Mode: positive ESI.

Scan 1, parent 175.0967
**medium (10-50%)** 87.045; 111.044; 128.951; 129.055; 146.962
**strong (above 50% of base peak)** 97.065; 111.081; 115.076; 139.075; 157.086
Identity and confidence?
Composition C8H15O4+; not identified further. RT 0.6 min.
Peaks: 87.045 = C4H7O2+ loss of C4H8O2 | 97.065 = C6H9O+ loss of C2H6O3 | 111.044 = C6H7O2+ loss of C2H8O2 | 111.081 = C7H11O+ loss of CH2O2 + H2O | 115.076 = C6H11O2+ loss of C2H4O2 | 129.055 = C6H9O3+ loss of C2H6O | 139.075 = C8H11O2+ loss of 2 H2O | 157.086 = C8H13O3+ loss of H2O

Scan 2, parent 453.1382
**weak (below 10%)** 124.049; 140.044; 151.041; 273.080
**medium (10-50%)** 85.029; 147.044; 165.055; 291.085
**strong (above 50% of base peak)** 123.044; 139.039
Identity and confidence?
Ion C21H25O11+, likely [M+H]+ of C21H24O11; structure open. Class: Flavonoids. RT 1.4 min.
Possible structures for C21H24O11 [M+H]+ (probability): Catechin 7-O-glucopyranoside, OCC1OC(Oc2cc(O)c3c(c2)OC(c2ccc(O)c(O)c2)C(O)C3)C(O)C(O)C1O (50%) | Catechin-5-O-glucoside, OCC1OC(Oc2cc(O)cc3c2CC(O)C(c2ccc(O)c(O)c2)O3)C(O)C(O)C1O (17%) | Catechin 4'-O-glucopyranoside, OCC1OC(Oc2ccc(C3Oc4cc(O)cc(O)c4CC3O)cc2O)C(O)C(O)C1O (7%) | Catechin 3'-glucoside, OCC1OC(Oc2cc(C3Oc4cc(O)cc(O)c4CC3O)ccc2O)C(O)C(O)C1O (5%) | none of these (21%)
Peaks: 85.029 = C4H5O2+ | 123.044 = C7H7O2+ | 139.039 = C7H7O3+ | 147.044 = C9H7O2+ | 165.055 = C9H9O3+ | 291.085 = C15H15O6+

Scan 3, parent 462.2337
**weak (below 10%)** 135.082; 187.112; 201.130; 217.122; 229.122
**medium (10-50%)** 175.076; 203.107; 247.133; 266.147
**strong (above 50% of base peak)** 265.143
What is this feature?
Ion C21H36NO10+, likely [M+NH4]+ of C21H32O10; structure open. RT 1.6 min.
Possible structures for C21H32O10 [M+NH4]+ (probability): dihydrophaseic acid 4-O-glucoside, CC(C=CC1(O)C2(C)COC1(C)CC(OC1OC(CO)C(O)C(O)C1O)C2)=CC(=O)O (28%) | CC1C2(OC3OC(CO)C(O)C(O)C3O)CC34CC(=O)OC3(CC(O)C4C)C1(C)CO2 (5%) | none of these (67%)
Peaks: 175.076 = C11H11O2+ | 187.112 = C13H15O+ | 203.107 = C13H15O2+ | 217.122 = C14H17O2+ | 229.122 = C15H17O2+ | 247.133 = C15H19O3+ | 265.143 = C15H21O4+

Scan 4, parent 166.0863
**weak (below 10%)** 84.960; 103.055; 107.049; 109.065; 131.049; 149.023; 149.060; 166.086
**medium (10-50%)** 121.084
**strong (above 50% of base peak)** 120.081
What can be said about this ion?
Composition C9H12NO2+; not identified further. RT 0.6 min.
Peaks: 120.081 = C8H10N+ loss of CH2O2 | 166.086 = precursor

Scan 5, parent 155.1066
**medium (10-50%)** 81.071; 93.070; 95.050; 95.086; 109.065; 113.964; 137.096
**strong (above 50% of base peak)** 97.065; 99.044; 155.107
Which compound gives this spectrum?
Composition C9H15O2+; not identified further. Possibly formed in the source. RT 1.5 min.
Peaks: 81.071 = C6H9+ loss of C3H6O2 | 93.070 = C7H9+ loss of C2H6O2 | 95.050 = C6H7O+ loss of C3H8O | 95.086 = C7H11+ loss of C2H4O2 | 97.065 = C6H9O+ loss of C3H6O | 99.044 = C5H7O2+ loss of C4H8 | 109.065 = C7H9O+ loss of C2H6O | 137.096 = C9H13O+ loss of H2O | 155.107 = precursor

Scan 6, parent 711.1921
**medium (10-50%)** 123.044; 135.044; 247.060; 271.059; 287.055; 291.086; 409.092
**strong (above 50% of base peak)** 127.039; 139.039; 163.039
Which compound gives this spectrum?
Ion C35H35O16+, likely [M+H]+ of C35H34O16; structure open. RT 1.7 min.
Possible structures for C35H34O16 [M+H]+ (probability): Oc1cc(O)c2c(c1)OC(c1ccc(O)c(O)c1)C(OC1OCC(O)C(O)C1O)C2c1c(O)cc(O)c2c1OC(c1ccc(O)c(O)c1)C(O)C2 (in silico) (16%) | Oc1cc(O)c2c(c1)OC(c1ccc(O)c(O)c1)C(O)C2c1c(OC2OCC(O)C(O)C2O)cc(O)c2c1OC(c1ccc(O)c(O)c1)C(O)C2 (6%) | none of these (78%)
Peaks: 123.044 = C7H7O2+ | 127.039 = C6H7O3+ | 135.044 = C8H7O2+ | 139.039 = C7H7O3+ | 163.039 = C9H7O3+ | 247.060 = C13H11O5+ | 271.059 = C15H11O5+ | 287.055 = C15H11O6+ | 291.086 = C15H15O6+ | 409.092 = C22H17O8+

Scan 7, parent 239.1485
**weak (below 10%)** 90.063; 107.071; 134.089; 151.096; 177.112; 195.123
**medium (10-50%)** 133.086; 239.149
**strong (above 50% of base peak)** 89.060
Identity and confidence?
Composition C10H23O6+; not identified further. Class: Organooxygen compounds. Possibly formed in the source. RT 1.0 min.
Peaks: 89.060 = C4H9O2+ | 177.112 = C8H17O4+ loss of C2H6O2 | 239.149 = precursor

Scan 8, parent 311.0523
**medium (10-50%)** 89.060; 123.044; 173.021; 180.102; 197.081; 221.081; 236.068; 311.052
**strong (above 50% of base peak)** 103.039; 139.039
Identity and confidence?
Composition C15H12NaO6+; not identified further. This ion alone may not settle the call. RT 1.8 min.
Peaks: 103.039 = C4H7O3+ | 123.044 = C7H7O2+ | 139.039 = C7H7O3+ | 173.021 = C8H6NaO3+ | 311.052 = precursor

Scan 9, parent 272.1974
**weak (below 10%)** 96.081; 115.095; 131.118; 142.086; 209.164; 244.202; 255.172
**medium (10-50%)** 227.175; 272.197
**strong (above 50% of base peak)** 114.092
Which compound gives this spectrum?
Composition C13H26N3O3+; not identified further. RT 1.5 min.
Possible structures for C13H25N3O3 [M+H]+ (probability): NC(=O)CCCCCNC(=O)CCCCCNC=O (in silico) (10%) | none of these (90%)
Peaks: 114.092 = C6H12NO+ | 131.118 = C6H15N2O+ | 142.086 = C7H12NO2+ | 209.164 = C12H21N2O+ loss of CH5NO2 | 227.175 = C12H23N2O2+ loss of CH3NO | 244.202 = C12H26N3O2+ loss of CO | 272.197 = precursor

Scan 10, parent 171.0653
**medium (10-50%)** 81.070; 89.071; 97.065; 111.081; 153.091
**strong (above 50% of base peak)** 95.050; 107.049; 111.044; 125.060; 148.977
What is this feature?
Composition C8H11O4+; not identified further. Possibly formed in the source. RT 0.6 min.
Peaks: 81.070 = C6H9+ loss of C2H2O4 | 95.050 = C6H7O+ loss of C2H4O3 | 97.065 = C6H9O+ loss of C2H2O3 | 107.049 = C7H7O+ loss of CH2O2 + H2O | 111.044 = C6H7O2+ loss of C2H4O2 | 125.060 = C7H9O2+ loss of CH2O2

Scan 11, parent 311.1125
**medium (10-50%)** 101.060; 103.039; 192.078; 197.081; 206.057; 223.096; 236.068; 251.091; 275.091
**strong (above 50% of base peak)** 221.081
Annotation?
Composition C15H19O7+; not identified further. RT 1.8 min.
Peaks: 101.060 = C5H9O2+ | 103.039 = C4H7O3+ | 192.078 = C11H12O3+• | 197.081 = C10H13O4+ | 206.057 = C11H10O4+• | 221.081 = C12H13O4+ loss of C3H6O3 | 223.096 = C12H15O4+ loss of C3H4O3 | 236.068 = C12H12O5+• | 251.091 = C13H15O5+ loss of C2H4O2 | 275.091 = C15H15O5+ loss of 2 H2O

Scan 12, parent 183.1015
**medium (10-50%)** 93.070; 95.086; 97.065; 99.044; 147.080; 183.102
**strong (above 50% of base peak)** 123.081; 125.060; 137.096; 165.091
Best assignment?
Composition C10H15O3+; not identified further. RT 1.7 min.
Peaks: 93.070 = C7H9+ loss of C3H6O3 | 95.086 = C7H11+ loss of C3H4O3 | 97.065 = C6H9O+ loss of C4H6O2 | 99.044 = C5H7O2+ loss of C5H8O | 123.081 = C8H11O+ loss of C2H4O2 | 125.060 = C7H9O2+ loss of C3H6O | 137.096 = C9H13O+ loss of CH2O2 | 147.080 = C10H11O+ loss of 2 H2O | 165.091 = C10H13O2+ loss of H2O | 183.102 = precursor

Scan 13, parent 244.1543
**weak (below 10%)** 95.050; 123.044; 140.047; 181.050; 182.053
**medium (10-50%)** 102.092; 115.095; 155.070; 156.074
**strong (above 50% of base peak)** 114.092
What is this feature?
Composition C12H22NO4+; not identified further. RT 1.4 min.
Peaks: 95.050 = C6H7O+ | 102.092 = C5H12NO+ | 114.092 = C6H12NO+ | 123.044 = C7H7O2+ | 155.070 = C8H11O3+ loss of C4H11NO

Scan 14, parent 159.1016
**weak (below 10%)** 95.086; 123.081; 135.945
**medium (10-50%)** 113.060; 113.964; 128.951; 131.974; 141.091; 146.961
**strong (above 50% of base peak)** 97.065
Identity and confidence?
Ion C8H15O3+, likely [M+H]+ of C8H14O3; structure open. RT 0.8 min.
Peaks: 95.086 = C7H11+ loss of CH2O2 + H2O | 97.065 = C6H9O+ loss of C2H6O2 | 113.060 = C6H9O2+ loss of C2H6O | 123.081 = C8H11O+ loss of 2 H2O | 141.091 = C8H13O2+ loss of H2O

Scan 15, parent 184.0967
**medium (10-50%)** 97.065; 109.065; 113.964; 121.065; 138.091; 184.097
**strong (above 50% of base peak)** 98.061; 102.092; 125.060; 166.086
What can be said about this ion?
Composition C9H14NO3+; not identified further. RT 0.8 min.
Peaks: 97.065 = C6H9O+ loss of C3H5NO2 | 98.061 = C5H8NO+ loss of C4H6O2 | 102.092 = C5H12NO+ loss of C4H2O2 | 109.065 = C7H9O+ loss of C2H5NO2 | 121.065 = C8H9O+ loss of CH5NO2 | 125.060 = C7H9O2+ loss of C2H5NO | 138.091 = C8H12NO+ loss of CH2O2 | 166.086 = C9H12NO2+ loss of H2O | 184.097 = precursor

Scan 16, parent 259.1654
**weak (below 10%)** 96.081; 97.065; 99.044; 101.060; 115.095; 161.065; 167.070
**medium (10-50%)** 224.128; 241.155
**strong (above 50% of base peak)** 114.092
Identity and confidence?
Composition C12H23N2O4+; not identified further. RT 1.5 min.
Peaks: 96.081 = C6H10N+ | 97.065 = C6H9O+ | 99.044 = C5H7O2+ | 101.060 = C5H9O2+ | 114.092 = C6H12NO+ | 167.070 = C9H11O3+ loss of C3H12N2O | 224.128 = C12H18NO3+ loss of H2O + NH3 | 241.155 = C12H21N2O3+ loss of H2O

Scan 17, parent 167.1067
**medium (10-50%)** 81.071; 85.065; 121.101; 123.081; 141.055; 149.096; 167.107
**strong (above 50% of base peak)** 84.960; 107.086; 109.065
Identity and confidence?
Composition C10H15O2+; not identified further. RT 1.5 min.
Peaks: 81.071 = C6H9+ loss of C4H6O2 | 85.065 = C5H9O+ loss of C5H6O | 107.086 = C8H11+ loss of C2H4O2 | 109.065 = C7H9O+ loss of C3H6O | 121.101 = C9H13+ loss of CH2O2 | 123.081 = C8H11O+ loss of C2H4O | 149.096 = C10H13O+ loss of H2O | 167.107 = precursor

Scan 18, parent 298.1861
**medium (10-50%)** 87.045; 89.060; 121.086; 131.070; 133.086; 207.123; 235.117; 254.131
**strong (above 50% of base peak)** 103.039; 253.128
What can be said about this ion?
Ion C12H28NO7+, likely [M+NH4]+ of C12H24O7; structure open. Class: Carboxylic acids and derivatives. RT 1.1 min.
Possible structures for C12H24O7 [M+NH4]+ (probability): CCOC(=O)COCCOCCOCCOCCO (48%) | none of these (52%)
Peaks: 87.045 = C4H7O2+ | 89.060 = C4H9O2+ | 103.039 = C4H7O3+ | 121.086 = C5H13O3+ | 131.070 = C6H11O3+ | 207.123 = C9H19O5+ loss of C3H9NO2 | 235.117 = C10H19O6+ loss of C2H9NO | 253.128 = C10H21O7+ loss of C2H7N

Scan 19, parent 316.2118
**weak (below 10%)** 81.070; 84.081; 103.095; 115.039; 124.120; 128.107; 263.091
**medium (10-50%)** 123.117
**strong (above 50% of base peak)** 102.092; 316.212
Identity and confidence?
Ion C16H30NO5+, likely [M+H]+ of C16H29NO5; structure open. RT 1.8 min.
Possible structures for C16H29NO5 [M+H]+ (probability): COC(=O)CCC(=O)OCCN1C(C)(C)CC(O)CC1(C)C (11%) | CC1(C)CC(OC(=O)CCCC(=O)O)CC(C)(C)N1CCO (in silico) (3%) | COC(=O)CCC(=O)OC1CC(C)(C)N(CCO)C(C)(C)C1 (in silico) (3%) | none of these (83%)
Peaks: 81.070 = C6H9+ | 102.092 = C5H12NO+ | 115.039 = C5H7O3+ | 123.117 = C9H15+ | 316.212 = precursor

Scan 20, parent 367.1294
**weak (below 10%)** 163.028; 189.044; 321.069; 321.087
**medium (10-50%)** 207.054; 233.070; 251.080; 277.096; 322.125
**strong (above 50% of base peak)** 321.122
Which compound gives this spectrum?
No annotation. RT 1.6 min.

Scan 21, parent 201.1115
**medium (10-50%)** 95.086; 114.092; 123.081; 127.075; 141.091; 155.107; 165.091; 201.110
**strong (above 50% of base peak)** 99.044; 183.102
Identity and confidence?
Composition C10H17O4+; not identified further. RT 1.6 min.
Peaks: 95.086 = C7H11+ | 99.044 = C5H7O2+ | 123.081 = C8H11O+ loss of C2H6O3 | 127.075 = C7H11O2+ loss of C3H6O2 | 141.091 = C8H13O2+ loss of C2H4O2 | 155.107 = C9H15O2+ loss of CH2O2 | 165.091 = C10H13O2+ loss of 2 H2O | 183.102 = C10H15O3+ loss of H2O | 201.110 = precursor

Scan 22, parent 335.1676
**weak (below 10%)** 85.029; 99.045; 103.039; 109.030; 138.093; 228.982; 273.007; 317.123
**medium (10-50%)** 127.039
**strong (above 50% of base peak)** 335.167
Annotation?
Ion C13H28NaO8+, likely [M+Na]+ of C13H28O8; structure open. Class: Glycerolipids. This ion alone may not settle the call. RT 1.2 min.
Peaks: 85.029 = C4H5O2+ | 99.045 = C5H7O2+ | 103.039 = C4H7O3+ | 127.039 = C6H7O3+ | 335.167 = precursor

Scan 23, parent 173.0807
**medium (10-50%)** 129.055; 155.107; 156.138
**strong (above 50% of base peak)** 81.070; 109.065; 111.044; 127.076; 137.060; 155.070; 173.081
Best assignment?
Composition C8H13O4+; not identified further. RT 1.4 min.
Peaks: 81.070 = C6H9+ loss of C2H4O4 | 109.065 = C7H9O+ loss of CH2O2 + H2O | 111.044 = C6H7O2+ loss of C2H6O2 | 127.076 = C7H11O2+ loss of CH2O2 | 129.055 = C6H9O3+ loss of C2H4O | 137.060 = C8H9O2+ loss of 2 H2O | 155.070 = C8H11O3+ loss of H2O | 173.081 = precursor

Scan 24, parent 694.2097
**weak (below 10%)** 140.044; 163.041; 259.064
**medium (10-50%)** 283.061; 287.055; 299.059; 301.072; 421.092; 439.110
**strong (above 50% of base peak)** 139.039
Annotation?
Not annotated. RT 1.7 min.

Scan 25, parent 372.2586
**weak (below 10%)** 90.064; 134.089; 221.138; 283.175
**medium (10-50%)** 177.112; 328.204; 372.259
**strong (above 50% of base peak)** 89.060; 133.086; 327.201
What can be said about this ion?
Ion C16H38NO8+, likely [M+NH4]+ of C16H34O8; structure open. RT 1.9 min.
Possible structures for C16H34O8 [M+NH4]+ (probability): CCOCCOCCOCCOCCOCCOCCOCCO (20%) | none of these (80%)
Peaks: 89.060 = C4H9O2+ | 177.112 = C8H17O4+ | 283.175 = C12H27O7+ loss of C4H11NO | 327.201 = C14H31O8+ loss of C2H7N | 372.259 = precursor

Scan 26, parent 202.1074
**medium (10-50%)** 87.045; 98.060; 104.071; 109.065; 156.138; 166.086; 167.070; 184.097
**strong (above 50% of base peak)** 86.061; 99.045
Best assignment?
Composition C9H16NO4+; not identified further. RT 0.8 min.
Peaks: 86.061 = C4H8NO+ | 87.045 = C4H7O2+ | 98.060 = C5H8NO+ | 99.045 = C5H7O2+ | 104.071 = C4H10NO2+ loss of C5H6O2 | 109.065 = C7H9O+ loss of C2H7NO3 | 166.086 = C9H12NO2+ loss of 2 H2O | 167.070 = C9H11O3+ loss of H2O + NH3 | 184.097 = C9H14NO3+ loss of H2O

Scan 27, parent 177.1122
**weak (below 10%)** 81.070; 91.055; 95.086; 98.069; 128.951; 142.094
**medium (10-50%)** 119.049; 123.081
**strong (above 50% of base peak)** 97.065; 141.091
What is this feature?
Ion C8H17O4+, likely [M+H]+ of C8H16O4; structure open. RT 0.8 min.
Possible structures for C8H16O4 [M+H]+ (probability): CC(O)C1(O)CCC(O)OC1C (in silico) (18%) | 2,3-Dihydropyrenophorolic acid, CC(O)CCC(O)CCC(=O)O (4%) | none of these (78%)
Peaks: 81.070 = C6H9+ loss of C2H8O4 | 95.086 = C7H11+ loss of CH6O4 | 97.065 = C6H9O+ loss of C2H8O3 | 123.081 = C8H11O+ loss of 3 H2O | 141.091 = C8H13O2+ loss of 2 H2O

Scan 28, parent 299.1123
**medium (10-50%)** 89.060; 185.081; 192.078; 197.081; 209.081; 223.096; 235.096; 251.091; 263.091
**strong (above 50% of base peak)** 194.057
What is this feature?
Ion C14H19O7+, likely [M+H]+ of C14H18O7; structure open. RT 1.8 min.
Peaks: 89.060 = C4H9O2+ | 185.081 = C9H13O4+ | 192.078 = C11H12O3+• | 194.057 = C10H10O4+• | 197.081 = C10H13O4+ | 209.081 = C11H13O4+ loss of C3H6O3 | 223.096 = C12H15O4+ loss of C2H4O3 | 235.096 = C13H15O4+ loss of CH2O2 + H2O | 251.091 = C13H15O5+ loss of CH4O2 | 263.091 = C14H15O5+ loss of 2 H2O

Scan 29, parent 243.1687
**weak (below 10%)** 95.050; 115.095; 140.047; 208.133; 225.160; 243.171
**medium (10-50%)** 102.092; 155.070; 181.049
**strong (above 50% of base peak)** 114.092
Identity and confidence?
Composition C12H23N2O3+; not identified further. RT 1.4 min.
Peaks: 95.050 = C6H7O+ | 102.092 = C5H12NO+ | 114.092 = C6H12NO+ | 155.070 = C8H11O3+ loss of C4H12N2 | 208.133 = C12H18NO2+ loss of H2O + NH3 | 225.160 = C12H21N2O2+ loss of H2O | 243.171 = precursor

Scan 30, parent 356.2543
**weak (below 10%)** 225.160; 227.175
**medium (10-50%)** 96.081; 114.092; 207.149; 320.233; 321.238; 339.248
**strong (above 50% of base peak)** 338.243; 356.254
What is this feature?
Ion C18H34N3O4+, likely [M+H]+ of C18H33N3O4; structure open. RT 1.6 min.
Peaks: 96.081 = C6H10N+ | 114.092 = C6H12NO+ | 207.149 = C12H19N2O+ | 225.160 = C12H21N2O2+ | 227.175 = C12H23N2O2+ | 320.233 = C18H30N3O2+ loss of 2 H2O | 338.243 = C18H32N3O3+ loss of H2O | 356.254 = precursor

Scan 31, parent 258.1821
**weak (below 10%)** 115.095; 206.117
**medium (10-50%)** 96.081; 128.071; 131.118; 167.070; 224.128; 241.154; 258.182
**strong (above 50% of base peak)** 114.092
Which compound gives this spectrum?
Ion C12H24N3O3+, likely [M+H]+ of C12H23N3O3; structure open. RT 0.7 min.
Possible structures for C12H23N3O3 [M+H]+ (probability): NC(=O)CCCCCNC(=O)CCCCC(N)=O (in silico) (18%) | none of these (82%)
Peaks: 96.081 = C6H10N+ | 114.092 = C6H12NO+ | 128.071 = C6H10NO2+ | 131.118 = C6H15N2O+ | 241.154 = C12H21N2O3+ loss of NH3 | 258.182 = precursor

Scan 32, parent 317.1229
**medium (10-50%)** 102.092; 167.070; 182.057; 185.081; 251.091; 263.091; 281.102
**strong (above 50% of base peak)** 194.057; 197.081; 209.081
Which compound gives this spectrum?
Ion C14H21O8+, likely [M+H]+ of C14H20O8; structure open. RT 1.8 min.
Peaks: 167.070 = C9H11O3+ | 182.057 = C9H10O4+• | 185.081 = C9H13O4+ | 194.057 = C10H10O4+• | 197.081 = C10H13O4+ | 209.081 = C11H13O4+ | 251.091 = C13H15O5+ loss of CH6O3 | 263.091 = C14H15O5+ loss of 3 H2O | 281.102 = C14H17O6+ loss of 2 H2O

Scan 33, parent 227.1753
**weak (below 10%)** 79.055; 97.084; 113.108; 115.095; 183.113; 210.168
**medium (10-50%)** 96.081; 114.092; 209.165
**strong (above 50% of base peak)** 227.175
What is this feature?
Composition C12H23N2O2+; not identified further. RT 1.0 min.
Peaks: 79.055 = C6H7+ | 96.081 = C6H10N+ | 113.108 = C6H13N2+ | 114.092 = C6H12NO+ | 209.165 = C12H21N2O+ loss of H2O | 227.175 = precursor

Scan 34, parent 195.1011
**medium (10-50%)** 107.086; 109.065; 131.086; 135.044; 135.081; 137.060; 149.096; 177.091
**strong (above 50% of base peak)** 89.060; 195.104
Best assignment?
No confident match or formula. RT 1.4 min.

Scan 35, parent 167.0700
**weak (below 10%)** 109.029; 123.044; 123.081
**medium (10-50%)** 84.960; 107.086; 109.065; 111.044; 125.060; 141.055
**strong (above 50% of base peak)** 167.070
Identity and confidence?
Composition C9H11O3+; not identified further. RT 1.8 min.
Peaks: 109.029 = C6H5O2+ loss of C3H6O | 109.065 = C7H9O+ loss of C2H2O2 | 111.044 = C6H7O2+ loss of C3H4O | 123.044 = C7H7O2+ loss of C2H4O | 123.081 = C8H11O+ loss of CO2 | 125.060 = C7H9O2+ loss of C2H2O | 141.055 = C7H9O3+ loss of C2H2 | 167.070 = precursor

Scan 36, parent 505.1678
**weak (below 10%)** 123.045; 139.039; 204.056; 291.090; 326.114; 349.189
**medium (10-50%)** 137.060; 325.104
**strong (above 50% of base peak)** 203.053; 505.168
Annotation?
Formula C23H30O11, ion [M+Na]+. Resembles Hovetrichoside A (COc1cc(C(CO)C(OC2OC(CO)C(O)C(O)C2O)c2ccc(O)c(OC)c2)ccc1O) but not peak for peak; possibly an isomer. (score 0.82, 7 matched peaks). RT 1.7 min.
Peaks: 137.060 = C8H9O2+ | 203.053 = C6H12NaO6+ | 325.104 = C17H18NaO5+ | 505.168 = precursor

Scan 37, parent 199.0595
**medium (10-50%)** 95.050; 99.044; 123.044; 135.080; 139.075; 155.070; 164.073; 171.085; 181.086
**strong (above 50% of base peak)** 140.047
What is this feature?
Composition C9H11O5+; not identified further. RT 0.9 min.
Peaks: 95.050 = C6H7O+ | 99.044 = C5H7O2+ | 123.044 = C7H7O2+ loss of C2H4O3 | 140.047 = C7H8O3+• | 155.070 = C8H11O3+ loss of CO2

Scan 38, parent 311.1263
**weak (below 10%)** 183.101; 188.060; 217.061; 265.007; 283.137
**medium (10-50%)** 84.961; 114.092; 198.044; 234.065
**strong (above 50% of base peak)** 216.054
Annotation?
Not annotated. RT 1.1 min.

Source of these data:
Source given for the study: environmental samples
Acquired on: Q Exactive
Study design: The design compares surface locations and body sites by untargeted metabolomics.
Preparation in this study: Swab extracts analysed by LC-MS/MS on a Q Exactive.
Area: Driver
Material: car surface swab
Study: MS Human habitat Group 3
MassIVE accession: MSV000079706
